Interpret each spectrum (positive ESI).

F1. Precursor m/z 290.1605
74.0965;98
101.0601;277 C5H9O2+
109.0651;155 C7H9O+
111.0443;188 C6H7O2+
121.1014;110 C9H13+
123.0805;84 C8H11O+
123.1170;48 C9H15+
127.0755;361 C7H11O2+
129.0546;50 C6H9O3+
139.1117;187 C9H15O+
149.0963;36
157.1225;70 C9H17O2+
167.1067;225 C10H15O2+
169.0860;999 C9H13O3+
181.1222;49 C11H17O2+
185.1172;216 C10H17O3+
191.1065;55 C12H15O2+ loss of CH9NO4
209.1173;87 C12H17O3+ loss of CH7NO3
219.1021;53 C13H15O3+ loss of H9NO3
227.1280;325 C12H19O4+ loss of CH5NO2
237.1123;67 C13H17O4+ loss of 2 H2O + NH3
255.1229;136 C13H19O5+ loss of H2O + NH3
273.1334;158 C13H21O6+ loss of NH3
290.1598;290 C13H24NO6+ precursor
Interpretation: Ion formula C13H24NO6+; adduct and structure open. Estimated probability 0.99. RT = 3.4 min

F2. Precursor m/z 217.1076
55.0545;67 C4H7+
83.0493;121 C5H7O+
85.0650;53 C5H9O+
89.0599;173 C4H9O2+
97.0651;42 C6H9O+
101.0601;138 C5H9O2+
111.0443;605 C6H7O2+
127.0756;40 C7H11O2+ loss of C3H6O3
129.0547;166 C6H9O3+ loss of C4H8O2
155.0703;878 C8H11O3+ loss of C2H6O2
173.0809;956 C8H13O4+ loss of C2H4O
199.0963;106 C10H15O4+ loss of H2O
217.1073;999 C10H17O5+ precursor
Interpretation: Ion formula C10H17O5+; adduct and structure open. Possibly formed in the source. Estimated probability 0.99. RT = 3.2 min

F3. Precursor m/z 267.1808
55.0545;57 C4H7+
57.0338;56 C3H5O+
59.0494;85 C3H7O+
69.0699;256 C5H9+
71.0492;114 C4H7O+
73.0285;367 C3H5O2+
79.0543;35
81.0701;458 C6H9+
83.0857;128 C6H11+
85.0650;33
87.0443;300 C4H7O2+
89.0599;703 C4H9O2+
98.9844;34
99.0444;42 C5H7O2+
99.0808;999 C6H11O+
101.0713;34
103.0756;32
107.0706;169 C4H11O3+
109.0652;33
119.0708;32
131.1067;96 C7H15O2+
133.0860;135 C6H13O3+
143.1068;722 C8H15O2+
161.1173;119 C8H17O3+
187.1328;151 C10H19O3+ loss of C2H8O3
190.0862;219
204.1021;430
205.1435;46 C10H21O4+ loss of C2H6O2
208.0968;120
209.0787;36
222.1127;103
232.0971;148
249.1227;78
249.1699;78 C12H25O5+ loss of H2O
250.1084;36
267.1809;354 C12H27O6+ precursor
Interpretation: Likely formula C12H26O6 ([M+H]+, ion C12H27O6+). Class: Organooxygen compounds. Estimated probability 0.99. RT = 3.3 min.
Ranked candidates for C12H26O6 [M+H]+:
- 2-[2,2-bis(2-hydroxyethoxymethyl)butoxy]ethanol, CCC(COCCO)(COCCO)COCCO (9%)
- CCC(CO)(COCCO)COCCOCCO (in silico) (7%)
- not listed (84%)

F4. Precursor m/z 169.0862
79.0543;32
81.0700;309 C6H9+ loss of C3H4O3
99.0807;33
109.0650;999 C7H9O+ loss of C2H4O2
111.0442;112 C6H7O2+ loss of C3H6O
111.0805;40 C7H11O+ loss of C2H2O2
123.0805;365 C8H11O+ loss of CH2O2
127.0753;36
141.0908;44 C8H13O2+ loss of CO
169.0858;97 C9H13O3+ precursor
Interpretation: Ion formula C9H13O3+; adduct and structure open. Estimated probability 1.00. RT = 3.3 min

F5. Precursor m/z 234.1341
58.0654;58
81.0699;38
89.0598;55 C4H9O2+
93.0701;33
95.0858;60 C7H11+
97.0651;999 C6H9O+
107.9603;61
111.0444;115 C6H7O2+
111.0808;203 C7H11O+
115.0754;31
129.0546;38
135.0802;34
139.0752;214 C8H11O2+ loss of C2H9NO3
147.0806;37
151.9497;61
153.0913;98 C9H13O2+ loss of CH7NO3
155.0703;124 C8H11O3+ loss of C2H9NO2
157.0860;418 C8H13O3+ loss of C2H7NO2
169.9597;74
171.1018;111 C9H15O3+ loss of CH5NO2
173.0809;223 C8H13O4+ loss of C2H7NO
175.0753;419
181.0869;48 C10H13O3+ loss of 2 H2O + NH3
181.1222;40
193.0841;31
199.0965;246 C10H15O4+ loss of H2O + NH3
199.1329;33
217.1074;552 C10H17O5+ loss of NH3
Interpretation: Likely formula C10H16O5 ([M+NH4]+, ion C10H20NO5+). Estimated probability 0.99. RT = 3.2 min

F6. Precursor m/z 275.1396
67.0543;73 C5H7+
138.0549;187 C7H8NO2+
138.0912;154 C8H12NO+
147.1169;39
164.0704;33
188.1069;34
189.1274;31
190.0863;35
202.0861;102 C12H12NO2+ loss of C3H7NO
202.1241;31
212.1073;34
229.1338;999 C14H17N2O+ loss of CH2O2
230.1178;135 C14H16NO2+ loss of CH3NO
230.1418;115 C14H18N2O+•
231.1494;39
257.1286;66 C15H17N2O2+ loss of H2O
258.1127;362 C15H16NO3+ loss of NH3
275.1390;753 C15H19N2O3+ precursor
Interpretation: Ion formula C15H19N2O3+; adduct and structure open. Estimated probability 0.98. RT = 3.4 min

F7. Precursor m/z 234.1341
93.0702;33
95.0858;95 C7H11+
97.0651;999 C6H9O+
101.0601;34
103.0393;31
111.0444;66 C6H7O2+
111.0807;283 C7H11O+
125.0962;35
139.0752;282 C8H11O2+ loss of C2H9NO3
153.0911;40
157.0860;574 C8H13O3+ loss of C2H7NO2
171.1015;76 C9H15O3+ loss of CH5NO2
199.0963;101 C10H15O4+ loss of H2O + NH3
217.1071;42 C10H17O5+ loss of NH3
Interpretation: Ion formula C10H20NO5+; adduct and structure open. Estimated probability 1.00. RT = 3.4 min

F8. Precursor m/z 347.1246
92.0497;18 C6H6N+
95.0493;15 C6H7O+
97.0651;15 C6H9O+
109.0650;14 C7H9O+
120.0447;16 C7H6NO+
138.0550;65 C7H8NO2+
164.0707;54 C9H10NO2+
166.0499;77 C8H8NO3+
169.0859;14 C9H13O3+
182.0810;89 C9H12NO3+
198.0919;24 C13H12NO+
212.1068;14 C14H14NO+
226.0865;111 C14H12NO2+
227.0810;22 C13H11N2O2+
240.1025;45 C15H14NO2+
241.0973;127 C14H13N2O2+
255.1130;46 C15H15N2O2+ loss of C2H4O4
256.0970;35 C15H14NO3+ loss of C2H5NO3
258.1126;16 C15H16NO3+ loss of C2H3NO3
259.1086;24 C14H15N2O3+ loss of C3H4O3
265.0977;14 C16H13N2O2+ loss of CH6O4
267.1138;26 C16H15N2O2+ loss of CH4O4
268.0973;87 C16H14NO3+ loss of CH5NO3
269.0923;76 C15H13N2O3+ loss of C2H6O3
270.1005;12
273.1229;20 C15H17N2O3+ loss of C2H2O3
283.1081;71 C16H15N2O3+ loss of CH2O2 + H2O
284.0918;30 C16H14NO4+ loss of CH5NO2
286.1073;53 C16H16NO4+ loss of CH3NO2
287.1028;198 C15H15N2O4+ loss of C2H4O2
293.0922;15 C17H13N2O3+ loss of 3 H2O
301.1185;292 C16H17N2O4+ loss of CH2O2
311.1027;60 C17H15N2O4+ loss of 2 H2O
319.1292;62 C16H19N2O5+ loss of CO
329.1137;185 C17H17N2O5+ loss of H2O
347.1243;999 C17H19N2O6+ precursor
Interpretation: Likely formula C17H18N2O6 ([M+H]+, ion C17H19N2O6+). Estimated probability 0.81. RT = 3.3 min

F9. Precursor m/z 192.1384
58.0654;141 C3H8N+
105.0702;98 C8H9+ loss of C4H9NO
133.0648;504 C9H9O+ loss of C3H9N
174.0912;61
192.1381;999 C12H18NO+ precursor
Interpretation: Ion formula C12H18NO+; adduct and structure open. Estimated probability 0.91. RT = 3.3 min.
Ranked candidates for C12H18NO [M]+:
- (4-acetylphenyl)methyl-trimethylazanium, CC(=O)c1ccc(C[N+](C)(C)C)cc1 (30%)
- not listed (70%)

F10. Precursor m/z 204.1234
81.0700;90 C6H9+
99.0807;33
109.0651;975 C7H9O+ loss of C2H9NO3
111.0443;78 C6H7O2+ loss of C3H11NO2
123.0805;191 C8H11O+ loss of CH7NO3
127.0754;68 C7H11O2+ loss of C2H7NO2
141.0909;120 C8H13O2+ loss of CH5NO2
169.0859;999 C9H13O3+ loss of H2O + NH3
187.0963;81 C9H15O4+ loss of NH3
Interpretation: Ion formula C9H18NO4+; adduct and structure open. Estimated probability 1.00. RT = 3.3 min

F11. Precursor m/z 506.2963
81.0702;75 C6H9+
84.0446;216 C4H6NO+
86.0964;74 C5H12N+
87.0443;305 C4H7O2+
89.0601;127 C4H9O2+
96.0447;498 C5H6NO+
103.0395;116 C4H7O3+
126.0551;999 C6H8NO2+
130.1591;104 C8H20N+
131.0702;60 C6H11O3+
133.0856;89 C6H13O3+
135.1168;59 C10H15+
144.0658;71 C6H10NO3+
145.1013;90 C11H13+
147.1171;103 C11H15+
159.1170;71 C12H15+
173.1329;61 C13H17+
213.1646;68 C16H21+
231.1747;66 C16H23O+
249.1855;86 C16H25O2+
267.1960;84 C16H27O3+
273.1856;89 C18H25O2+
290.2117;56
291.1967;101
300.1448;67 C14H22NO6+
308.2228;86 C18H30NO3+
356.2231;108 C22H30NO3+
374.2335;249 C22H32NO4+
386.2330;133 C23H32NO4+
392.2417;201
404.2430;193 C23H34NO5+
422.2551;84 C23H36NO6+ loss of CH8O4
434.2543;88 C24H36NO6+ loss of H8O4
452.2617;110
470.2758;325 C24H40NO8+ loss of 2 H2O
488.2849;479 C24H42NO9+ loss of H2O
Interpretation: The ion is best explained as C24H44NO10+. RT = 3.3 min

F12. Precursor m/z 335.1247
115.0756;53 C6H11O2+
166.0498;40 C8H8NO3+
226.0870;36
245.1064;46
254.0816;46 C15H12NO3+ loss of CH7NO3
257.0924;86 C14H13N2O3+ loss of C2H6O3
259.1080;32
271.1077;68 C15H15N2O3+ loss of CH2O2 + H2O
272.0921;66 C15H14NO4+ loss of CH5NO2
275.1025;48 C14H15N2O4+ loss of C2H4O2
286.0950;63
287.1033;37
289.1184;305 C15H17N2O4+ loss of CH2O2
299.1029;156 C16H15N2O4+ loss of 2 H2O
300.0872;42 C16H14NO5+ loss of H2O + NH3
317.1136;999 C16H17N2O5+ loss of H2O
335.1241;689 C16H19N2O6+ precursor
Interpretation: Likely formula C16H18N2O6 ([M+H]+, ion C16H19N2O6+). Estimated probability 0.84. RT = 3.3 min

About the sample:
Study organism: Cyanobacteria
Acquired on: Q Exactive
Preparation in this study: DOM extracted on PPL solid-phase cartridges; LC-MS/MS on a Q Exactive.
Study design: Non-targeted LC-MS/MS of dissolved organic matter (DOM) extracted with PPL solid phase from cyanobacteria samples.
Material: dissolved organic matter PPL extract
Extract: PPL solid phase extraction
Dataset: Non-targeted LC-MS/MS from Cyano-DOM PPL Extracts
